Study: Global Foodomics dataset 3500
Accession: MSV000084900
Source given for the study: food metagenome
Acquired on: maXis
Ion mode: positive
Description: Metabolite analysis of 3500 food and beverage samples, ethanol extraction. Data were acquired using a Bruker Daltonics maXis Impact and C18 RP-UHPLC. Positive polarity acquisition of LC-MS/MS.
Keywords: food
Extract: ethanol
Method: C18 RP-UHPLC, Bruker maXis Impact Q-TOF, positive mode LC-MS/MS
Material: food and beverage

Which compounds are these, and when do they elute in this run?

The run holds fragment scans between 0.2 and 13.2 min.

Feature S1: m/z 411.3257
145.0995 | 71
173.0958 | 974 C12H13O+
174.0987 | 76
175.1104 | 219 C12H15O+
191.1060 | 1000 C12H15O2+
192.1090 | 66
213.1242 | 62
215.1422 | 100 C15H19O+
393.3159 | 118 C28H41O+ (H2O lost)
411.3279 | 93 C28H43O2+ (precursor)
Assignment: Composition C28H43O2+; not identified further. Class: Steroids and steroid derivatives. Elutes at 9.0 min.

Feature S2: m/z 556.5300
256.2629 | 275 C16H34NO+
264.2679 | 887 C18H34N+
265.2608 | 202
282.2788 | 1000 C18H36NO+
300.2893 | 834 C18H38NO2+
301.2934 | 209
318.2987 | 342 C18H40NO3+
520.5082 | 204 C34H66NO2+ (2 H2O lost)
538.5192 | 937 C34H68NO3+ (H2O lost)
539.5236 | 399
Assignment: Composition C34H70NO4+; not identified further. Class: Sphingolipids. Elutes at 11.0 min.

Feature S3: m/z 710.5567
259.2415 | 147 C19H31+
272.2578 | 139 C16H34NO2+
276.2681 | 1000 C19H34N+
277.2715 | 255
294.2783 | 89 C19H36NO+
368.3167 | 99 C22H42NO3+
530.4924 | 289 C35H64NO2+
531.4977 | 114
571.4721 | 85
710.5576 | 91 C41H76NO8+ (precursor)
Assignment: Composition C41H76NO8+; not identified further. Class: Sphingolipids. Elutes at 10.1 min.

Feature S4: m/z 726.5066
263.2377 | 47
276.2679 | 141 C19H34N+
337.2730 | 41 C21H37O3+
585.4878 | 1000 C38H65O4+
586.4910 | 395
587.4957 | 98
Assignment: [M+H]+ of PE 35:4, C40H72NO8P (rule-based lipid annotation). Elutes at 10.5 min.

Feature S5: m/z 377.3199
107.0823 | 72
142.0769 | 104 C11H10+•
149.1329 | 63 C11H17+
157.1009 | 1000 C12H13+
158.1051 | 98
159.1154 | 511 C12H15+
160.1200 | 102
171.1161 | 62 C13H15+
197.1342 | 70
377.3211 | 768 C28H41+ (precursor)
Assignment: Composition C28H41+; not identified further. This ion alone may not settle the call. Elutes at 8.3 min.

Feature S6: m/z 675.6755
97.1014 | 58 C7H13+
114.0907 | 40 C6H12NO+
125.0955 | 51 C8H13O+
135.1148 | 41
149.1314 | 44 C11H17+
303.3033 | 136 C22H39+
321.3138 | 237 C22H41O+
322.3172 | 48
338.3412 | 1000 C22H44NO+
339.3448 | 259
Assignment: Composition C44H87N2O2+; not identified further. Class: Fatty Acyls. Elutes at 9.7 min.

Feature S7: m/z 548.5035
96.0806 | 99 C6H10N+
147.1167 | 77 C11H15+
259.2419 | 153 C19H31+
272.2591 | 128 C16H34NO2+
276.2683 | 1000 C19H34N+
277.2709 | 239
282.2802 | 131
294.2786 | 132 C19H36NO+
295.2781 | 89
296.2566 | 126 C18H34NO2+
Assignment: Composition C35H66NO3+; not identified further. Class: Sphingolipids. Elutes at 10.2 min.

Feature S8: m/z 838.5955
142.1211 | 95
168.0405 | 107 C4H11NO4P+
240.0987 | 131 C8H19NO5P+
263.2371 | 62 C18H31O+
599.5026 | 1000 C39H67O4+
600.5065 | 406
601.5079 | 88
Assignment: Ion C47H85NO9P+, likely [M+H]+ of C47H84NO9P; structure open. Class: Glycerophospholipids. Elutes at 11.2 min.
Structure candidates for C47H84NO9P [M+H]+, most likely first: CCCCCC=CCC=CCCCCCCCC(=O)OCC(COP(=O)(O)OCCNC(=O)CCCCC)OC(=O)CCCCCCCC=CCC=CCCCCC: 0.44 | CCCC=CCC=CCCCCCCCC(=O)OCC(COP(=O)(O)OCCNC(=O)CCCCC)OC(=O)CCCCCCCCCC=CCC=CCCCCC: 0.11 | CCCC=CCC=CCCCCCCCC(=O)OC(COC(=O)CCCCCCCCCC=CCC=CCCCCC)COP(=O)(O)OCCNC(=O)CCCCC: 0.09 | CCCCC=CCCCCCCCC(=O)OC(COC(=O)CCCCCCCCC=CCC=CCC=CCCCCC)COP(=O)(O)OCCNC(=O)CCCCC: 0.04 | something else: 0.32

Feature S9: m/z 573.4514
121.1010 | 258 C9H13+
131.0849 | 184 C10H11+
135.1162 | 262 C10H15+
137.0931 | 191
149.1320 | 242 C11H17+
163.1476 | 202 C12H19+
243.2098 | 307 C18H27+
261.2205 | 1000 C18H29O+
277.2166 | 249 C18H29O2+
295.2264 | 260 C18H31O3+
Assignment: Best ion formula, uncertain: C36H61O5+. Elutes at 9.4 min.

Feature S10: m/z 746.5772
259.2412 | 347 C19H31+
272.2577 | 445 C16H34NO2+
276.2683 | 596 C19H34N+
277.2532 | 336 C19H33O+
282.2777 | 242 C18H36NO+
294.2790 | 677 C19H36NO+
548.5032 | 590 C35H66NO3+
549.5072 | 254
566.5145 | 1000 C35H68NO4+
567.5173 | 420
Assignment: Ion C41H80NO10+, likely [M+H]+ of C41H79NO10; structure open. Class: Sphingolipids. Elutes at 9.3 min.

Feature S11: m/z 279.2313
67.0545 | 337 C5H7+
79.0540 | 210 C6H7+
81.0701 | 878 C6H9+
93.0695 | 203 C7H9+
95.0856 | 1000 C7H11+
107.0848 | 287 C8H11+
109.1007 | 295 C8H13+
121.1003 | 168 C9H13+
131.0851 | 201 C10H11+
135.1157 | 203 C10H15+
Assignment: Composition C18H31O2+; not identified further. Class: Fatty Acyls. Elutes at 7.1 min.

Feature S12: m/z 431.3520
137.0588 | 136 C8H9O2+
151.0741 | 366 C9H11O2+
165.0538 | 270 C9H9O3+
165.0904 | 453 C10H13O2+
167.0695 | 1000 C9H11O3+
177.0912 | 134 C11H13O2+
191.1064 | 104 C12H15O2+
193.0859 | 159 C11H13O3+
207.1009 | 207 C12H15O3+
431.3507 | 158 C28H47O3+ (precursor)
Assignment: Best ion formula, uncertain: C28H47O3+. Elutes at 10.6 min.

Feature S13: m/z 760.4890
120.9660 | 286
164.0079 | 1000 C2H8NNaO4P+
184.0719 | 982
597.4901 | 492
598.4927 | 145
619.4708 | 713
620.4736 | 407 C35H68NNaO4P+
717.4487 | 333
718.4594 | 121
760.4902 | 697 C41H72NNaO8P+ (precursor)
Assignment: Composition C41H72NNaO8P+; not identified further. Class: Glycerophospholipids. Elutes at 10.2 min.

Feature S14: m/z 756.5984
259.2420 | 152 C19H31+
276.2677 | 1000 C19H34N+
277.2711 | 207
294.2795 | 118 C19H36NO+
300.2896 | 194 C18H38NO2+
396.3467 | 164 C24H46NO3+
558.5248 | 344 C37H68NO2+
559.5287 | 149
576.5352 | 192 C37H70NO3+
738.5877 | 124 C43H80NO8+ (H2O lost)
Assignment: Ion C43H82NO9+, likely [M+H]+ of C43H81NO9; structure open. Class: Sphingolipids. Elutes at 10.7 min.

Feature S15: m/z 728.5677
259.2413 | 144 C19H31+
272.2579 | 179 C16H34NO2+
276.2680 | 1000 C19H34N+
277.2711 | 214
294.2786 | 124 C19H36NO+
368.3158 | 152 C22H42NO3+
530.4932 | 289 C35H64NO2+
531.4961 | 115
548.5038 | 189 C35H66NO3+
710.5584 | 107
Assignment: [M+H]+ of HexCer 35:2;O3, C41H77NO9. Elutes at 10.1 min.

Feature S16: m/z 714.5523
258.2426 | 169 C15H32NO2+
259.2403 | 165 C19H31+
262.2515 | 639 C18H32N+
263.2538 | 159
276.2679 | 1000 C19H34N+
277.2704 | 208
294.2792 | 142 C19H36NO+
516.4763 | 435 C34H62NO2+
517.4814 | 160
534.4886 | 288 C34H64NO3+
Assignment: Ion C40H76NO9+, likely [M+H]+ of C40H75NO9; structure open. Class: Sphingolipids. Elutes at 9.9 min.

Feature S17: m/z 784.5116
184.0728 | 760
185.0801 | 65 C9H13O4+
263.2347 | 142 C18H31O+
337.2758 | 74
350.2648 | 95
599.5041 | 1000 C39H67O4+
600.5093 | 418
601.5053 | 84
Assignment: [M+H]+ of PS 36:4, C42H74NO10P (rule-based lipid annotation). Elutes at 7.8 min.

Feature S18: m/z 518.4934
250.2526 | 95 C17H32N+
256.2633 | 41 C16H34NO+
262.2524 | 1000 C18H32N+
263.2556 | 197
280.2627 | 188 C18H34NO+
281.2672 | 41
Assignment: Ion C34H64NO2+, likely [M+H-H2O]+ of C34H65NO3; structure open. Class: Sphingolipids. Elutes at 11.0 min.
